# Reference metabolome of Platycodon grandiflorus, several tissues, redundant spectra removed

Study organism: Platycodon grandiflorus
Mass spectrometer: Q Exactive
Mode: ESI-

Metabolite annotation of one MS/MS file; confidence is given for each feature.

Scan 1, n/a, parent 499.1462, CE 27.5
Dominant, over 50% at m/z 499.1466 [C22H27O13- (precursor)],191.0564 [C7H11O6-],93.0347 [C6H5O-].
Major, 15 to 50% at m/z 119.0505 [C8H7O-],173.0457 [C7H9O5-],163.0404 [C9H7O3-],87.0089 [C3H3O3-].
Minor, 4 to 15% at m/z 337.0941 [C16H17O8-],67.0190 [C4H3O-],111.0453 [C6H7O2-].
Interpretation: C22H27O13-; most likely C22H28O13 as [M-H]-. No structure assigned.

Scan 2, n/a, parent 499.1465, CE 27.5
Dominant, over 50% at m/z 93.0347 [C6H5O-],499.1462 [C22H27O13- (precursor)],173.0456 [C7H9O5-].
Major, 15 to 50% at m/z 119.0505 [C8H7O-],87.0089 [C3H3O3-],191.0563 [C7H11O6-],163.0403 [C9H7O3-],111.0453 [C6H7O2-],67.0190 [C4H3O-].
Minor, 4 to 15% at m/z 71.0139 [C3H3O2-].
Interpretation: C22H27O13-; most likely C22H28O13 as [M-H]-. No structure assigned.

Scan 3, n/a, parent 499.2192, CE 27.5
Dominant, over 50% at m/z 59.0139 [C2H3O2-].
Minor, 4 to 15% at m/z 71.0138 [C3H3O2-],455.0308,455.2299 [C23H35O9- (CO2 lost)],101.0248 [C4H5O3-],89.0245 [C3H5O3-],85.0297 [C4H5O2-],113.0248 [C5H5O3-],121.0296 [C7H5O2-],61.9883.
Interpretation: C24H35O11-; most likely C24H36O11 as [M-H]-. No structure assigned.

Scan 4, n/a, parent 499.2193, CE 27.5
Dominant, over 50% at m/z 59.0139 [C2H3O2-].
Minor, 4 to 15% at m/z 235.1346 [C14H19O3-],71.0139 [C3H3O2-],101.0245 [C4H5O3-],121.0662 [C8H9O-].
Interpretation: C24H35O11-; most likely C24H36O11 as [M-H]-. No structure assigned.

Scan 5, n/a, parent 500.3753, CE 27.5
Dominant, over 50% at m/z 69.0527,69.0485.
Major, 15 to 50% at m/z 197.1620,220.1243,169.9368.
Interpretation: Unknown.
